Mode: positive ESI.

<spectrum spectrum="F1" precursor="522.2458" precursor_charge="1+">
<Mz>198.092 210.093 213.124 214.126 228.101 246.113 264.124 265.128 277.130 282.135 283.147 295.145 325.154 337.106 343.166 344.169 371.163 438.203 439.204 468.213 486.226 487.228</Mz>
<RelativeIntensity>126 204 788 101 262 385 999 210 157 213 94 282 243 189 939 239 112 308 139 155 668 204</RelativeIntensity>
<ion>"C13H12NO+" "C14H12NO+" "C10H17N2O3+" "" "" "C14H16NO3+" "C14H18NO4+" "" "C12H21O7+" "C14H20NO5+" "" "C18H19N2O2+" "" "C15H17N2O7+" "C19H23N2O4+" "" "C20H23N2O5+" "C24H28N3O5+ (loss of CH8O4)" "" "C25H30N3O6+ (loss of 3 H2O)" "C25H32N3O7+ (loss of 2 H2O)" ""</ion>
</spectrum>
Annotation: C25H36N3O9+; most likely C25H35N3O9 as [M+H]+. No structure assigned. Class: Carboxylic acids and derivatives. RT = 2.9 min.
Possible structures for C25H35N3O9 [M+H]+ (probability): 0.14 O=C(CNC(Cc1ccccc1)C(=O)N1CCCC1C(=O)N1CCCC1C(=O)O)C(O)C(O)C(O)CO (in silico) | 0.04 O=C(O)C1CCCN1C(=O)C1CCCN1C(=O)C(Cc1ccccc1)NCC1(O)OC(CO)C(O)C1O (in silico) | 0.82 none of these

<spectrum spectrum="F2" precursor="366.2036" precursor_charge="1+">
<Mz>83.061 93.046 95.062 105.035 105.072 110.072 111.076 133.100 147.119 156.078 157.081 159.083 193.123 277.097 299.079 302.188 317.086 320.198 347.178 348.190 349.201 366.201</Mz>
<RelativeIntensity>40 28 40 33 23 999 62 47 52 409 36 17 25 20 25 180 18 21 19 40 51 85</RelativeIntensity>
<ion>"C4H7N2+" "C5H5N2+" "C5H7N2+" "" "" "C5H8N3+" "" "" "" "C6H10N3O2+" "" "" "C12H17O2+" "" "" "" "" "C17H26N3O3+ (loss of CH2O2)" "" "C18H26N3O4+ (loss of H2O)" "" "C18H28N3O5+ (precursor)"</ion>
</spectrum>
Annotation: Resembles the [M+H]+ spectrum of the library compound (CCCCCCCCCC(=O)N=C(Cc1c[nH]cn1)C(=O)O, m/z 308.1969); the precursor differs by +C2H2O2. Ion C18H28N3O5+, neutral C18H27N3O5. Treat the relationship as a lead only. RT = 4.0 min

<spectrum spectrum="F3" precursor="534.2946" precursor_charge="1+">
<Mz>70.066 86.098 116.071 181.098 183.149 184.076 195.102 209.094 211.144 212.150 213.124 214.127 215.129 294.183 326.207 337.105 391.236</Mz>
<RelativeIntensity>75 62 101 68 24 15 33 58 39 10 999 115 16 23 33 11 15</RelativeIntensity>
<ion>"C4H8N+" "C5H12N+" "C5H10NO2+" "C9H13N2O2+" "" "" "" "C10H13N2O3+" "" "" "C10H17N2O3+" "" "" "" "" "" ""</ion>
</spectrum>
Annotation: C26H40N5O7+; most likely C26H39N5O7 as [M+H]+. No structure assigned. RT = 3.1 min

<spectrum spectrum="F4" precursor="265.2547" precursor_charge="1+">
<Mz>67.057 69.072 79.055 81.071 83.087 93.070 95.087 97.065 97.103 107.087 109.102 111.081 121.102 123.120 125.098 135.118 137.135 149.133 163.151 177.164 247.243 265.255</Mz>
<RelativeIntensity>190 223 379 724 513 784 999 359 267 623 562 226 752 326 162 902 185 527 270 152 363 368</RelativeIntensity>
<ion>"" "C5H9+" "C6H7+" "C6H9+" "C6H11+" "C7H9+" "C7H11+" "C6H9O+" "C7H13+" "C8H11+" "C8H13+" "C7H11O+" "C9H13+" "" "C8H13O+" "C10H15+" "C10H17+" "C11H17+" "" "C13H21+ (loss of C5H12O)" "C18H31+ (loss of H2O)" "C18H33O+ (precursor)"</ion>
</spectrum>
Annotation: Ion formula C18H33O+; adduct and structure open. RT = 7.1 min

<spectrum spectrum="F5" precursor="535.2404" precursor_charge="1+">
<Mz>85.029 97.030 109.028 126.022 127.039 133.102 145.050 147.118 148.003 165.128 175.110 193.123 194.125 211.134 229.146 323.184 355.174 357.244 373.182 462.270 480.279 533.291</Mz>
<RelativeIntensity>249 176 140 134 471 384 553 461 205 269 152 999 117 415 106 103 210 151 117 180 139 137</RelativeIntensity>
<ion>"C4H5O2+" "C5H5O2+" "C6H5O2+" "" "C6H7O3+" "C10H13+" "C6H9O4+" "C11H15+" "" "C11H17O+" "" "C12H17O2+" "" "C12H19O3+" "C12H21O4+" "C18H27O5+" "C18H27O7+" "" "" "" "" ""</ion>
</spectrum>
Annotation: Ion formula C24H39O13+; adduct and structure open. RT = 4.2 min

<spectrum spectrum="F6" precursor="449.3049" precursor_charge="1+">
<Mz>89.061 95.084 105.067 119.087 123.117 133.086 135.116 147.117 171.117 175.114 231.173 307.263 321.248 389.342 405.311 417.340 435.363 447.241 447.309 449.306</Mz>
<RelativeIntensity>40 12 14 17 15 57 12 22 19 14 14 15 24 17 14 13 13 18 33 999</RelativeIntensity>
<ion>"" "" "" "C9H11+" "C9H15+" "" "" "" "C13H15+" "C12H15O+" "" "" "" "" "C27H42NaO+ (loss of CO2)" "" "" "" "" "C28H42NaO3+ (precursor)"</ion>
</spectrum>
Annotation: Ion formula C28H42NaO3+; adduct and structure open. Another ion of the same compound would help confirm this. RT = 8.1 min

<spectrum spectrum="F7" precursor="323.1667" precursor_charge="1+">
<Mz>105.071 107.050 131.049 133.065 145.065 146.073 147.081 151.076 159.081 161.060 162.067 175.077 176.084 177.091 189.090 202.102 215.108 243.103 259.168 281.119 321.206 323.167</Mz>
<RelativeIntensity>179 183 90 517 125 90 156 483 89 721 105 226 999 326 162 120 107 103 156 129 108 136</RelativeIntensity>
<ion>"C8H9+" "C7H7O+" "C9H7O+" "C9H9O+" "C10H9O+" "" "C10H11O+" "C9H11O2+" "C11H11O+" "C10H9O2+" "" "C11H11O2+" "" "C11H13O2+" "C12H13O2+" "" "C14H15O2+" "C15H15O3+ (loss of C6H8)" "" "C18H17O3+ (loss of C3H6)" "" "C21H23O3+ (precursor)"</ion>
</spectrum>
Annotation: Ion formula C21H23O3+; adduct and structure open. RT = 5.8 min

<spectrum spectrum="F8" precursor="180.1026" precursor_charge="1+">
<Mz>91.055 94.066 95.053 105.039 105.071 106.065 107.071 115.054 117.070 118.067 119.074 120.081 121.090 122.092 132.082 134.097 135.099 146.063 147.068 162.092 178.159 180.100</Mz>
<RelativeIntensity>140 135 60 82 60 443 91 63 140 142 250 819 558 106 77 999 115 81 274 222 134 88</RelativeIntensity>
<ion>"C7H7+ (loss of C3H7NO2)" "C6H8N+ (loss of C4H6O2)" "" "" "C8H9+ (loss of C2H5NO2)" "C7H8N+ (loss of C3H6O2)" "" "C9H7+ (loss of CH7NO2)" "C9H9+ (loss of CH5NO2)" "C8H8N+ (loss of C2H6O2)" "" "C8H10N+ (loss of C2H4O2)" "" "" "C9H10N+ (loss of CH4O2)" "C9H12N+ (loss of CH2O2)" "" "" "" "C10H12NO+ (loss of H2O)" "" ""</ion>
</spectrum>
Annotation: C10H14NO2+; most likely C10H13NO2 as [M+H]+. No structure assigned. RT = 3.7 min

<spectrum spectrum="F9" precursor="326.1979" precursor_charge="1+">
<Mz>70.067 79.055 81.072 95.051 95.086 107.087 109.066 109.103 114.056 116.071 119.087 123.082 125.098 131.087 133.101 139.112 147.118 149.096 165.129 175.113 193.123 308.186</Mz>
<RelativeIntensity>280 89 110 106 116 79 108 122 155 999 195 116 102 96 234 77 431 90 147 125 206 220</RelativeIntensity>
<ion>"" "C6H7+" "" "C6H7O+" "C7H11+" "C8H11+" "C7H9O+" "C8H13+" "C5H8NO2+" "C5H10NO2+" "C9H11+" "C8H11O+" "C8H13O+" "C10H11+" "C10H13+" "C9H15O+" "C11H15+" "C10H13O+" "C11H17O+" "C12H15O+" "C12H17O2+" "C17H26NO4+ (loss of H2O)"</ion>
</spectrum>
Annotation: C17H28NO5+; most likely C17H27NO5 as [M+H]+. No structure assigned. Class: Carboxylic acids and derivatives. RT = 5.1 min

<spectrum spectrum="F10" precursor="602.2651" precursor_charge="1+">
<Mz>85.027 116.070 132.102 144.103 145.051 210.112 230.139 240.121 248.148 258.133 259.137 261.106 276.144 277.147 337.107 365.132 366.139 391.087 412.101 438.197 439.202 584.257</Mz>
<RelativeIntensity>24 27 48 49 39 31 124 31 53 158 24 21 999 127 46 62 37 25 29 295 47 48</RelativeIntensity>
<ion>"" "" "C6H14NO2+" "C7H14NO2+" "" "" "C11H20NO4+" "" "C11H22NO5+" "C12H20NO5+" "" "" "C12H22NO6+" "" "" "C11H25O13+" "" "" "" "C18H32NO11+" "" "C24H42NO15+ (loss of H2O)"</ion>
</spectrum>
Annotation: C24H44NO16+; most likely C24H43NO16 as [M+H]+. No structure assigned. RT = 0.7 min

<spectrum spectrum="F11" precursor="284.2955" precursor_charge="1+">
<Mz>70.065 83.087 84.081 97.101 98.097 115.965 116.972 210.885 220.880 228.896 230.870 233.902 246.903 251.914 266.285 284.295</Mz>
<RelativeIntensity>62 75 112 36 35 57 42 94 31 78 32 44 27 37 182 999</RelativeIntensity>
<ion>"C4H8N+" "C6H11+" "C5H10N+" "C7H13+" "C6H12N+" "" "" "" "" "" "" "" "" "" "C18H36N+ (loss of H2O)" "C18H38NO+ (precursor)"</ion>
</spectrum>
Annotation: C18H38NO+; most likely C18H37NO as [M+H]+. No structure assigned. RT = 9.3 min

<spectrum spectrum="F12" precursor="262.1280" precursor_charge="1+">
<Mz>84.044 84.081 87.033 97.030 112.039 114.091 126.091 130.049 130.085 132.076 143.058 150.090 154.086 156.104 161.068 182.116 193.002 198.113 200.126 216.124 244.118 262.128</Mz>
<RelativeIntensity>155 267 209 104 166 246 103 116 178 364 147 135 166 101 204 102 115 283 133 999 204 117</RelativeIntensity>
<ion>"C4H6NO+" "C5H10N+" "" "C5H5O2+" "C5H6NO2+" "C6H12NO+" "C7H12NO+" "C5H8NO3+" "C6H12NO2+" "" "" "C9H12NO+" "C8H12NO2+" "C8H14NO2+" "" "" "" "C10H16NO3+ (loss of CH2O2 + H2O)" "" "C10H18NO4+ (loss of CH2O2)" "C11H18NO5+ (loss of H2O)" "C11H20NO6+ (precursor)"</ion>
</spectrum>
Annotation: Ion formula C11H20NO6+; adduct and structure open. RT = 0.3 min.
Possible structures for C11H21NO7 [M+H-H2O]+ (probability): 0.14 CC(C)C(NCC(=O)C(O)C(O)C(O)CO)C(=O)O | 0.08 N-(1-deoxy-fructopyranos-1-yl)-valine betaine, CC(C)C(NCC1(O)OCC(O)C(O)C1O)C(=O)O | 0.07 N-(1-Deoxy-1-fructosyl)valine, CC(C)C(NCC1(O)OC(CO)C(O)C1O)C(=O)O | 0.71 none of these

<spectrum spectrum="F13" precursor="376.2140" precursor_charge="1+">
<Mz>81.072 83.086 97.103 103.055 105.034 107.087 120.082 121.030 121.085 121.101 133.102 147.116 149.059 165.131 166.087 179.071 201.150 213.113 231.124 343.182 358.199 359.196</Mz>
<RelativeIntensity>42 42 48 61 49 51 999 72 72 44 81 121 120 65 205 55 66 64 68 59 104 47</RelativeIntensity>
<ion>"C6H9+" "C6H11+" "C7H13+" "C8H7+" "C7H5O+" "C8H11+" "C8H10N+" "C7H5O2+" "" "C9H13+" "C10H13+" "C11H15+" "C9H9O2+" "" "C9H12NO2+" "C10H11O3+" "C11H21O3+" "C11H17O4+" "C11H19O5+" "" "C21H28NO4+ (loss of H2O)" ""</ion>
</spectrum>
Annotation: C21H30NO5+; most likely C21H29NO5 as [M+H]+. No structure assigned. Class: Carboxylic acids and derivatives. RT = 5.8 min

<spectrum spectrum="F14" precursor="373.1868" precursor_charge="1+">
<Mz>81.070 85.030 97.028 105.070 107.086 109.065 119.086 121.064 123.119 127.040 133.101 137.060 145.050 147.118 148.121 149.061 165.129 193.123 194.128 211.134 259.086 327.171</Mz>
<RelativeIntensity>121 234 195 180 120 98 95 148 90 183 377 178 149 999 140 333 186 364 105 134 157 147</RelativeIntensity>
<ion>"C6H9+" "C4H5O2+" "C5H5O2+" "C8H9+" "C8H11+" "C7H9O+" "C9H11+" "C8H9O+" "C9H15+" "C6H7O3+" "C10H13+" "C8H9O2+" "C6H9O4+" "C11H15+" "" "C9H9O2+" "C11H17O+" "C12H17O2+" "" "C12H19O3+" "" ""</ion>
</spectrum>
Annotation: Ion formula C18H29O8+; adduct and structure open. RT = 4.0 min

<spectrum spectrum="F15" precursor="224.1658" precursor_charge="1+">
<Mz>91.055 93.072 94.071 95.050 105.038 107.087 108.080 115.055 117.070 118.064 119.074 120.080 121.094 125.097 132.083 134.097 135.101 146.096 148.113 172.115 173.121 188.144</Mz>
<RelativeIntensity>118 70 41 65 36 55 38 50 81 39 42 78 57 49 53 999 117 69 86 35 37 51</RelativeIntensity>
<ion>"C7H7+" "C7H9+" "" "C6H7O+" "" "C8H11+" "" "C9H7+" "C9H9+" "" "" "C8H10N+" "" "C8H13O+ (loss of C5H9NO)" "" "C9H12N+ (loss of C4H10O2)" "" "C10H12N+ (loss of C3H10O2)" "C10H14N+ (loss of C3H8O2)" "" "" "C13H18N+ (loss of 2 H2O)"</ion>
</spectrum>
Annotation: C13H22NO2+; most likely C13H21NO2 as [M+H]+. No structure assigned. RT = 4.5 min

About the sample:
Source: Homo sapiens
Acquired on: maXis
Study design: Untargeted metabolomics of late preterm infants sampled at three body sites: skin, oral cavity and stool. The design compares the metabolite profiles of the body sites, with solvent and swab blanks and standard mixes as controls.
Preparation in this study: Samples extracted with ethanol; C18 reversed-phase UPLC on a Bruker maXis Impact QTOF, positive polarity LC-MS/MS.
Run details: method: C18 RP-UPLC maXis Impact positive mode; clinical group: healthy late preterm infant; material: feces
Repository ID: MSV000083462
